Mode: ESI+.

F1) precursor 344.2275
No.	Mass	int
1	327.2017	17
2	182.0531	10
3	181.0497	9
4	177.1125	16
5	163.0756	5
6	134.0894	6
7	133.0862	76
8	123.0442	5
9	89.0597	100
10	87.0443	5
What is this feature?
heptaethylene glycol, OCCOCCOCCOCCOCCOCCOCCO; C14H30O8, [M+NH4]+. No standard was run. Class: Organooxygen compounds. Eluted at 116 s.
Assigned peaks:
  m/z 327.2017 C14H31O8+ loss of NH3
  m/z 177.1125 C8H17O4+ (piece *CCOCCOCCOCCO)
  m/z 163.0756 C10H11O2+
  m/z 133.0862 C6H13O3+ (piece *CCOCCOCCO)
  m/z 123.0442 C7H7O2+
  m/z 89.0597 C4H9O2+ (piece *CCOCCO)
  m/z 87.0443 C4H7O2+
Structure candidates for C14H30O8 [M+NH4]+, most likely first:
  0.94 heptaethylene glycol, OCCOCCOCCOCCOCCOCCOCCO
  0.06 none of these

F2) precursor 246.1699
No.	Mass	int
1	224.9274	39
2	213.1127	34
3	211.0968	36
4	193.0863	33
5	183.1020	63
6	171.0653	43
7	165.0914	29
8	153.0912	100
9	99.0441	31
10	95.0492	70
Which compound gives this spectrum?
Ion C12H24NO4+, likely [M+NH4]+ of C12H20O4; structure open. Eluted at 113 s.
Assigned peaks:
  m/z 183.1020 C10H15O3+ loss of C2H9NO
  m/z 165.0914 C10H13O2+ loss of C2H11NO2
  m/z 153.0912 C9H13O2+ loss of C3H11NO2
  m/z 99.0441 C5H7O2+
  m/z 95.0492 C6H7O+

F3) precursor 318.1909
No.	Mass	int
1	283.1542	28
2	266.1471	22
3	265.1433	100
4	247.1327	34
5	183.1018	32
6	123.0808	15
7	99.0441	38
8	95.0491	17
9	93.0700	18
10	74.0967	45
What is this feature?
Ion formula C15H28NO6+; adduct and structure open. Eluted at 135 s.
Assigned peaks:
  m/z 283.1542 C15H23O5+ loss of H2O + NH3
  m/z 265.1433 C15H21O4+ loss of 2 H2O + NH3
  m/z 247.1327 C15H19O3+ loss of H9NO3
  m/z 183.1018 C10H15O3+
  m/z 123.0808 C8H11O+
  m/z 99.0441 C5H7O2+
  m/z 95.0491 C6H7O+
  m/z 93.0700 C7H9+

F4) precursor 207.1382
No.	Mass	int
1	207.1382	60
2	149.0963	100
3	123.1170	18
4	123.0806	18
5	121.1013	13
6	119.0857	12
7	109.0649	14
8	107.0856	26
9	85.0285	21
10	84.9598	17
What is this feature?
Ion formula C13H19O2+; adduct and structure open. Eluted at 136 s.
Assigned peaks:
  m/z 207.1382 C13H19O2+ precursor
  m/z 149.0963 C10H13O+ loss of C3H6O
  m/z 123.1170 C9H15+ loss of C4H4O2
  m/z 123.0806 C8H11O+ loss of C5H8O
  m/z 121.1013 C9H13+ loss of C4H6O2
  m/z 119.0857 C9H11+ loss of C4H8O2
  m/z 109.0649 C7H9O+ loss of C6H10O
  m/z 107.0856 C8H11+
  m/z 85.0285 C4H5O2+

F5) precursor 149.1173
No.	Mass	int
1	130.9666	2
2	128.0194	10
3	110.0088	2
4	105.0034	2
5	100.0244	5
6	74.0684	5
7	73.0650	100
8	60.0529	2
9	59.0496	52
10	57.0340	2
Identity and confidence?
Ion C7H17O3+, likely [M+H]+ of C7H16O3; structure open. Eluted at 103 s.
Assigned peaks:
  m/z 73.0650 C4H9O+ loss of C3H8O2
  m/z 59.0496 C3H7O+ loss of C4H10O2

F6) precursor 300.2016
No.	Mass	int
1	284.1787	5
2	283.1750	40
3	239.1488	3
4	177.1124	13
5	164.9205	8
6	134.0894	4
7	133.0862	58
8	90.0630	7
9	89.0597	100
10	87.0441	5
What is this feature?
Hexaethylene glycol, OCCOCCOCCOCCOCCOCCO; C12H26O7, [M+NH4]+. No standard was run. Class: Organooxygen compounds. Eluted at 98 s.
Assigned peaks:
  m/z 283.1750 C12H27O7+ loss of NH3
  m/z 133.0862 C6H13O3+ (piece *CCOCCOCCO)
  m/z 89.0597 C4H9O2+ (piece *CCOCCO)
  m/z 87.0441 C4H7O2+
Structure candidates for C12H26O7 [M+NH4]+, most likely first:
  0.92 Hexaethylene glycol, OCCOCCOCCOCCOCCOCCO
  0.08 none of these

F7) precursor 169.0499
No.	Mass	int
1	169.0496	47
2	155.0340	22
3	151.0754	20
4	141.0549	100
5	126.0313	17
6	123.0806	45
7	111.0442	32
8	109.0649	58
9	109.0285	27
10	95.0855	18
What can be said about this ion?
Ion C8H9O4+, likely [M+H]+ of C8H8O4; structure open. Eluted at 94 s.
Assigned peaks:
  m/z 169.0496 C8H9O4+ precursor
  m/z 155.0340 C7H7O4+ loss of CH2
  m/z 141.0549 C7H9O3+ loss of CO
  m/z 126.0313 C6H6O3+•
  m/z 111.0442 C6H7O2+ loss of C2H2O2
  m/z 109.0285 C6H5O2+ loss of C2H4O2
Structure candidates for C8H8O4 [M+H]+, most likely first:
  0.18 2,6-Dimethoxyquinone, COC1=CC(=O)C=C(OC)C1=O
  0.14 2,5-Dimethoxy-1,4-benzoquinone, COC1=CC(=O)C(OC)=CC1=O
  0.05 4,5-dimethoxycyclohexa-3,5-diene-1,2-dione, COC1=CC(=O)C(=O)C=C1OC
  0.04 3,5-dimethoxycyclohexa-3,5-diene-1,2-dione, COC1=CC(=O)C(=O)C(OC)=C1
  0.59 none of these

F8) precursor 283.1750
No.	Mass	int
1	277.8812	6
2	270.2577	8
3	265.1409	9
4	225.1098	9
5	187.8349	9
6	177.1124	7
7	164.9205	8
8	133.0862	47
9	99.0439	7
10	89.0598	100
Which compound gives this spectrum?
[M+H]+ of C12H26O7: Hexaethylene glycol, OCCOCCOCCOCCOCCOCCO, or an isomer much like it. Eluted at 105 s.
Assigned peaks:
  m/z 177.1124 C8H17O4+
  m/z 133.0862 C6H13O3+
  m/z 99.0439 C5H7O2+
  m/z 89.0598 C4H9O2+
Structure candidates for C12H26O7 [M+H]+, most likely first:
  0.43 Hexaethylene glycol, OCCOCCOCCOCCOCCOCCO
  0.57 none of these

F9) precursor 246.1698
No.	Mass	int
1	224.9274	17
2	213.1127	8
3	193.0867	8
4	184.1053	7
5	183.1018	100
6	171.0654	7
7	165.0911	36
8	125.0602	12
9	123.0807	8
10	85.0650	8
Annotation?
Ion C12H24NO4+, likely [M+NH4]+ of C12H20O4; structure open. Eluted at 102 s.
Assigned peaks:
  m/z 183.1018 C10H15O3+ loss of C2H9NO
  m/z 165.0911 C10H13O2+ loss of C2H11NO2
  m/z 125.0602 C7H9O2+
  m/z 123.0807 C8H11O+
  m/z 85.0650 C5H9O+

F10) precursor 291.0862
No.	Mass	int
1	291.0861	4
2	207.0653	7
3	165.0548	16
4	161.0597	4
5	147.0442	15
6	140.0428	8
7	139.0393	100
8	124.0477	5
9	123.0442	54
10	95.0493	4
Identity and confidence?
Putatively epicatechin (C15H14O6, [M+H]+): Oc1cc(O)c2c(c1)OC(c1ccc(O)c(O)c1)C(O)C2 Could also be 3`,4,4`,5,7-Pentahydroxyflavan (Oc1cc(O)c2c(c1)OC(c1ccc(O)c(O)c1)CC2O). Eluted at 112 s.
Assigned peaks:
  m/z 291.0861 C15H15O6+ precursor
  m/z 207.0653 C11H11O4+ loss of C4H4O2
  m/z 165.0548 C9H9O3+
  m/z 161.0597 C10H9O2+
  m/z 147.0442 C9H7O2+
  m/z 139.0393 C7H7O3+
  m/z 123.0442 C7H7O2+
  m/z 95.0493 C6H7O+

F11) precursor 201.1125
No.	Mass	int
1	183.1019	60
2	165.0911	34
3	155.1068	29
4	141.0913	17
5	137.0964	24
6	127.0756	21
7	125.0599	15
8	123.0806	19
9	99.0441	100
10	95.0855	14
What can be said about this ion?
Ion formula C10H17O4+; adduct and structure open. Eluted at 92 s.
Assigned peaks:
  m/z 183.1019 C10H15O3+ loss of H2O
  m/z 165.0911 C10H13O2+ loss of 2 H2O
  m/z 155.1068 C9H15O2+ loss of CH2O2
  m/z 141.0913 C8H13O2+ loss of C2H4O2
  m/z 137.0964 C9H13O+ loss of CH2O2 + H2O
  m/z 127.0756 C7H11O2+ loss of C3H6O2
  m/z 125.0599 C7H9O2+ loss of C3H8O2
  m/z 123.0806 C8H11O+ loss of C2H6O3
  m/z 99.0441 C5H7O2+
  m/z 95.0855 C7H11+

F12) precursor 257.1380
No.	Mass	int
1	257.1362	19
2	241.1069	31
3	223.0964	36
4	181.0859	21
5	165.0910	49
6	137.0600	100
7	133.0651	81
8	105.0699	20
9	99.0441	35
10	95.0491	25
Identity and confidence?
Ion formula C13H21O5+; adduct and structure open. Eluted at 132 s.
Assigned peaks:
  m/z 257.1362 C13H21O5+ precursor
  m/z 241.1069 C12H17O5+ loss of CH4
  m/z 223.0964 C12H15O4+ loss of CH6O
  m/z 181.0859 C10H13O3+ loss of C3H8O2
  m/z 165.0910 C10H13O2+ loss of C3H8O3
  m/z 137.0600 C8H9O2+
  m/z 133.0651 C9H9O+
  m/z 105.0699 C8H9+
  m/z 99.0441 C5H7O2+
  m/z 95.0491 C6H7O+

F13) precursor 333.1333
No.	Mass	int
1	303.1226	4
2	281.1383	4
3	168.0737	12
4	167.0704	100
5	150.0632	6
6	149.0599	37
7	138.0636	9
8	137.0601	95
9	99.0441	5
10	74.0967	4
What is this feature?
Ion formula C18H21O6+; adduct and structure open. Eluted at 114 s.
Assigned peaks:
  m/z 167.0704 C9H11O3+
  m/z 149.0599 C9H9O2+
  m/z 137.0601 C8H9O2+
  m/z 99.0441 C5H7O2+

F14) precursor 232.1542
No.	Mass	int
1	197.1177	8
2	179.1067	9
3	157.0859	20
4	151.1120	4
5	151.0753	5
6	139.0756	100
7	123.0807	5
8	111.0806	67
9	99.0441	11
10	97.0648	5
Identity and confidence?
Ion formula C11H22NO4+; adduct and structure open. Eluted at 136 s.
Assigned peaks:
  m/z 197.1177 C11H17O3+ loss of H2O + NH3
  m/z 179.1067 C11H15O2+ loss of 2 H2O + NH3
  m/z 157.0859 C8H13O3+ loss of C3H9NO
  m/z 151.1120 C10H15O+ loss of CH7NO3
  m/z 151.0753 C9H11O2+ loss of C2H11NO2
  m/z 139.0756 C8H11O2+ loss of C3H11NO2
  m/z 123.0807 C8H11O+
  m/z 111.0806 C7H11O+
  m/z 99.0441 C5H7O2+
  m/z 97.0648 C6H9O+

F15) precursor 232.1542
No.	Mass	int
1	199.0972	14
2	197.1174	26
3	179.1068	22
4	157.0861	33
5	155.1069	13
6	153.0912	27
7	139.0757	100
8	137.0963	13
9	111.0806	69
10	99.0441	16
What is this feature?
Ion formula C11H22NO4+; adduct and structure open. Eluted at 125 s.
Assigned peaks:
  m/z 197.1174 C11H17O3+ loss of H2O + NH3
  m/z 179.1068 C11H15O2+ loss of 2 H2O + NH3
  m/z 157.0861 C8H13O3+ loss of C3H9NO
  m/z 155.1069 C9H15O2+ loss of C2H7NO2
  m/z 153.0912 C9H13O2+ loss of C2H9NO2
  m/z 139.0757 C8H11O2+ loss of C3H11NO2
  m/z 137.0963 C9H13O+ loss of C2H9NO3
  m/z 111.0806 C7H11O+
  m/z 99.0441 C5H7O2+

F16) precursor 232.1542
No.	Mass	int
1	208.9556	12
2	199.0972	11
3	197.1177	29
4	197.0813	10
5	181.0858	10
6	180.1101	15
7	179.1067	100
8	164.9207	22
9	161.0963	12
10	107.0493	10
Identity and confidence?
Ion C11H22NO4+, likely [M+NH4]+ of C11H18O4; structure open. Eluted at 103 s.
Assigned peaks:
  m/z 197.1177 C11H17O3+ loss of H2O + NH3
  m/z 179.1067 C11H15O2+ loss of 2 H2O + NH3
  m/z 161.0963 C11H13O+ loss of H9NO3
  m/z 107.0493 C7H7O+

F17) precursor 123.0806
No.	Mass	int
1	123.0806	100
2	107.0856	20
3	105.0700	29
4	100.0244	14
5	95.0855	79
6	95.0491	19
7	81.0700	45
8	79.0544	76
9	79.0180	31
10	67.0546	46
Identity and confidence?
Ion formula C8H11O+; adduct and structure open. Eluted at 142 s.
Assigned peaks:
  m/z 123.0806 C8H11O+ precursor
  m/z 105.0700 C8H9+ loss of H2O
  m/z 95.0855 C7H11+ loss of CO
  m/z 95.0491 C6H7O+ loss of C2H4
  m/z 81.0700 C6H9+ loss of C2H2O
  m/z 79.0544 C6H7+ loss of C2H4O
  m/z 79.0180 C5H3O+ loss of C3H8
  m/z 67.0546 C5H7+ loss of C3H4O

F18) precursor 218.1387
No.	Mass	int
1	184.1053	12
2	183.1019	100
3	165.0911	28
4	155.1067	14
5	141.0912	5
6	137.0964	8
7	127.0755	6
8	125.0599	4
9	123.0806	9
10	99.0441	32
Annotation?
Ion C10H20NO4+, likely [M+NH4]+ of C10H16O4; structure open. Eluted at 110 s.
Assigned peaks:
  m/z 183.1019 C10H15O3+ loss of H2O + NH3
  m/z 165.0911 C10H13O2+ loss of 2 H2O + NH3
  m/z 155.1067 C9H15O2+ loss of CH5NO2
  m/z 141.0912 C8H13O2+ loss of C2H7NO2
  m/z 137.0964 C9H13O+ loss of CH7NO3
  m/z 127.0755 C7H11O2+ loss of C3H9NO2
  m/z 125.0599 C7H9O2+ loss of C3H11NO2
  m/z 123.0806 C8H11O+ loss of C2H9NO3
  m/z 99.0441 C5H7O2+
Structure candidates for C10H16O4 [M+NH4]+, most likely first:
  0.18 6,9-dioxo-decanoic acid, CC(=O)CCC(=O)CCCCC(=O)O
  0.82 none of these

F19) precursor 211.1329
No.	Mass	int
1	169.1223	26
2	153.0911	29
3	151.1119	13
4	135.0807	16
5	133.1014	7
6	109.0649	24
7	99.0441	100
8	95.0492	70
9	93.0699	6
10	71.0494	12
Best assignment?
Ion formula C12H19O3+; adduct and structure open. Eluted at 135 s.
Assigned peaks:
  m/z 169.1223 C10H17O2+ loss of C2H2O
  m/z 153.0911 C9H13O2+ loss of C3H6O
  m/z 151.1119 C10H15O+ loss of C2H4O2
  m/z 135.0807 C9H11O+ loss of C3H8O2
  m/z 133.1014 C10H13+ loss of C2H6O3
  m/z 109.0649 C7H9O+
  m/z 99.0441 C5H7O2+
  m/z 95.0492 C6H7O+
  m/z 93.0699 C7H9+
  m/z 71.0494 C4H7O+

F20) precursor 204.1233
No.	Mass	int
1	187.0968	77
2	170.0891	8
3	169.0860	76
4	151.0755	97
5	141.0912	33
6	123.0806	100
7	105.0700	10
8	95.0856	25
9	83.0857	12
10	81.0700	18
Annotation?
Ion C9H18NO4+, likely [M+NH4]+ of C9H14O4; structure open. Eluted at 127 s.
Assigned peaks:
  m/z 187.0968 C9H15O4+ loss of NH3
  m/z 169.0860 C9H13O3+ loss of H2O + NH3
  m/z 151.0755 C9H11O2+ loss of 2 H2O + NH3
  m/z 141.0912 C8H13O2+ loss of CH5NO2
  m/z 123.0806 C8H11O+ loss of CH7NO3
  m/z 105.0700 C8H9+ loss of CH9NO4
  m/z 95.0856 C7H11+
  m/z 83.0857 C6H11+
  m/z 81.0700 C6H9+

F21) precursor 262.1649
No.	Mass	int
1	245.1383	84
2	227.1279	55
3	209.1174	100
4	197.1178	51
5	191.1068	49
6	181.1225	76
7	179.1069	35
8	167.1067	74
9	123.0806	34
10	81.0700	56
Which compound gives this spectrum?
Ion formula C12H24NO5+; adduct and structure open. Eluted at 128 s.
Assigned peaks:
  m/z 245.1383 C12H21O5+ loss of NH3
  m/z 227.1279 C12H19O4+ loss of H2O + NH3
  m/z 209.1174 C12H17O3+ loss of 2 H2O + NH3
  m/z 197.1178 C11H17O3+ loss of CH7NO2
  m/z 191.1068 C12H15O2+ loss of H9NO3
  m/z 181.1225 C11H17O2+ loss of CH7NO3
  m/z 179.1069 C11H15O2+ loss of CH9NO3
  m/z 167.1067 C10H15O2+ loss of C2H9NO3
  m/z 123.0806 C8H11O+
  m/z 81.0700 C6H9+

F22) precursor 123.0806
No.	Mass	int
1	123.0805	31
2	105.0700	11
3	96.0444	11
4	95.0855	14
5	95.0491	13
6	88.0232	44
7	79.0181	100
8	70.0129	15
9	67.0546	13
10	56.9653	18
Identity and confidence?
Ion formula C8H11O+; adduct and structure open. Possibly formed in the source. Eluted at 111 s.
Assigned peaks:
  m/z 123.0805 C8H11O+ precursor
  m/z 105.0700 C8H9+ loss of H2O
  m/z 95.0855 C7H11+ loss of CO
  m/z 95.0491 C6H7O+ loss of C2H4
  m/z 79.0181 C5H3O+ loss of C3H8
  m/z 67.0546 C5H7+ loss of C3H4O

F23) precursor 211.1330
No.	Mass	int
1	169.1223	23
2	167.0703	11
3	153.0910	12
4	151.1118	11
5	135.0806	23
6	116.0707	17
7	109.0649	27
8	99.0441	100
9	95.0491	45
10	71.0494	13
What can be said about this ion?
Ion formula C12H19O3+; adduct and structure open. Eluted at 125 s.
Assigned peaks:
  m/z 169.1223 C10H17O2+ loss of C2H2O
  m/z 167.0703 C9H11O3+ loss of C3H8
  m/z 153.0910 C9H13O2+ loss of C3H6O
  m/z 151.1118 C10H15O+ loss of C2H4O2
  m/z 135.0806 C9H11O+ loss of C3H8O2
  m/z 109.0649 C7H9O+
  m/z 99.0441 C5H7O2+
  m/z 95.0491 C6H7O+
  m/z 71.0494 C4H7O+

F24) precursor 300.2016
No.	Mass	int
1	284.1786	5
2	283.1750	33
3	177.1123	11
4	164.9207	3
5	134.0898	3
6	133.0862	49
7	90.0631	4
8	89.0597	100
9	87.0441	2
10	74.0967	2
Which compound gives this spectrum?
Hexaethylene glycol, OCCOCCOCCOCCOCCOCCO; C12H26O7, [M+NH4]+. No standard was run. Eluted at 108 s.
Assigned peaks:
  m/z 283.1750 C12H27O7+ loss of NH3
  m/z 133.0862 C6H13O3+ (piece *CCOCCOCCO)
  m/z 89.0597 C4H9O2+ (piece *CCOCCO)
Structure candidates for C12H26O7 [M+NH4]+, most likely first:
  0.94 Hexaethylene glycol, OCCOCCOCCOCCOCCOCCO
  0.06 none of these

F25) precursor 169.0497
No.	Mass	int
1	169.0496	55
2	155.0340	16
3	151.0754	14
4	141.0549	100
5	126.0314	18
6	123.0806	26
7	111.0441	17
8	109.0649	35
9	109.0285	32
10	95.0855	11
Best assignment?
Ion C8H9O4+, likely [M+H]+ of C8H8O4; structure open. Eluted at 104 s.
Assigned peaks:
  m/z 169.0496 C8H9O4+ precursor
  m/z 155.0340 C7H7O4+ loss of CH2
  m/z 141.0549 C7H9O3+ loss of CO
  m/z 126.0314 C6H6O3+•
  m/z 111.0441 C6H7O2+ loss of C2H2O2
  m/z 109.0285 C6H5O2+ loss of C2H4O2
Structure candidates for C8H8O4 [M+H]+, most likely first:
  0.18 2,6-Dimethoxyquinone, COC1=CC(=O)C=C(OC)C1=O
  0.14 2,5-Dimethoxy-1,4-benzoquinone, COC1=CC(=O)C(OC)=CC1=O
  0.05 4,5-dimethoxycyclohexa-3,5-diene-1,2-dione, COC1=CC(=O)C(=O)C=C1OC
  0.04 3,5-dimethoxycyclohexa-3,5-diene-1,2-dione, COC1=CC(=O)C(=O)C(OC)=C1
  0.59 none of these

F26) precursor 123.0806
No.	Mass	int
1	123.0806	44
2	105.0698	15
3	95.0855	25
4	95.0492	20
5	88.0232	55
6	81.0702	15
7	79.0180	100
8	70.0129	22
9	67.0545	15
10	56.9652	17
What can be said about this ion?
Ion formula C8H11O+; adduct and structure open. Possibly formed in the source. Eluted at 100 s.
Assigned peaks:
  m/z 123.0806 C8H11O+ precursor
  m/z 105.0698 C8H9+ loss of H2O
  m/z 95.0855 C7H11+ loss of CO
  m/z 95.0492 C6H7O+ loss of C2H4
  m/z 81.0702 C6H9+ loss of C2H2O
  m/z 79.0180 C5H3O+ loss of C3H8
  m/z 67.0545 C5H7+ loss of C3H4O

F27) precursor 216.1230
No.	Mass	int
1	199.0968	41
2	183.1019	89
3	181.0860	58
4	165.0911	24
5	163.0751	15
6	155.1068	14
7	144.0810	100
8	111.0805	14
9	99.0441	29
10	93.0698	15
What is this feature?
Ion formula C10H18NO4+; adduct and structure open. Eluted at 115 s.
Assigned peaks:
  m/z 199.0968 C10H15O4+ loss of NH3
  m/z 181.0860 C10H13O3+ loss of H2O + NH3
  m/z 163.0751 C10H11O2+ loss of 2 H2O + NH3
  m/z 155.1068 C9H15O2+ loss of CH3NO2
  m/z 111.0805 C7H11O+
  m/z 99.0441 C5H7O2+
  m/z 93.0698 C7H9+

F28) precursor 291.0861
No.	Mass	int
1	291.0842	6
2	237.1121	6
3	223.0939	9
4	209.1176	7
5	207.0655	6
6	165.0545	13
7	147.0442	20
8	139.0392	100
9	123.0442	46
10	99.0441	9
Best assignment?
Level 3: C15H14O6 | [M+H]+ | epicatechin or isomer | c1c(O)cc2c(c1O)CC(O)C(c1ccc(O)c(O)c1)O2 The isomer 3`,4,4`,5,7-Pentahydroxyflavan (Oc1cc(O)c2c(c1)OC(c1ccc(O)c(O)c1)CC2O) fits about as well. Eluted at 102 s.
Assigned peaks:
  m/z 291.0842 C15H15O6+ precursor
  m/z 207.0655 C11H11O4+ loss of C4H4O2
  m/z 165.0545 C9H9O3+
  m/z 147.0442 C9H7O2+
  m/z 139.0392 C7H7O3+
  m/z 123.0442 C7H7O2+

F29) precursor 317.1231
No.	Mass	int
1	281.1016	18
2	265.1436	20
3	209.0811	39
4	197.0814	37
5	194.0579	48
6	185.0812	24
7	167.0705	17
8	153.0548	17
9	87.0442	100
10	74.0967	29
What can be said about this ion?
Ion C14H21O8+, likely [M+H]+ of C14H20O8; structure open. Eluted at 123 s.
Assigned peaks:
  m/z 281.1016 C14H17O6+ loss of 2 H2O
  m/z 209.0811 C11H13O4+
  m/z 197.0814 C10H13O4+
  m/z 194.0579 C10H10O4+•
  m/z 185.0812 C9H13O4+
  m/z 167.0705 C9H11O3+
  m/z 153.0548 C8H9O3+
  m/z 87.0442 C4H7O2+
Structure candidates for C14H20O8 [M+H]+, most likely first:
  0.13 COc1cc(OC2OC(CO)C(O)C2O)cc(OC)c1OC (in silico)
  0.87 none of these

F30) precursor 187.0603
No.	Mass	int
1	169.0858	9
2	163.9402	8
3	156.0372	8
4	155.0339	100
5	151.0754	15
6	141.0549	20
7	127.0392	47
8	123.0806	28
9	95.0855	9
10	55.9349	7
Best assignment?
Ion C8H11O5+, likely [M+H]+ of C8H10O5; structure open. Eluted at 103 s.
Assigned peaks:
  m/z 155.0339 C7H7O4+ loss of CH4O
  m/z 141.0549 C7H9O3+ loss of CH2O2
  m/z 127.0392 C6H7O3+ loss of C2H4O2
Structure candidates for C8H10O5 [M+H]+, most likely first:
  0.08 5,6-dimethoxybenzene-1,2,4-triol, COc1c(O)cc(O)c(O)c1OC
  0.07 3,6-dimethoxybenzene-1,2,4-triol, COc1cc(O)c(OC)c(O)c1O (in silico)
  0.04 2,4-dimethoxybenzene-1,3,5-triol, COc1c(O)cc(O)c(OC)c1O
  0.04 4R-Talactone B, COC(=O)CC1=C(O)C(=O)OC1C
  0.77 none of these

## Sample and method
Sample origin: Homo sapiens
Mass spectrometer: Q Exactive
Study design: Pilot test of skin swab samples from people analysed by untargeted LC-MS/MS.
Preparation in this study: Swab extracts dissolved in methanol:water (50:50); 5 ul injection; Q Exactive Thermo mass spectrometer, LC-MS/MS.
This injection: method: Q Exactive, LC-MS/MS; material: skin swab; extract: methanol:water (50:50)
Title: CMI Loreal pilot swab samples test
Tags: skin
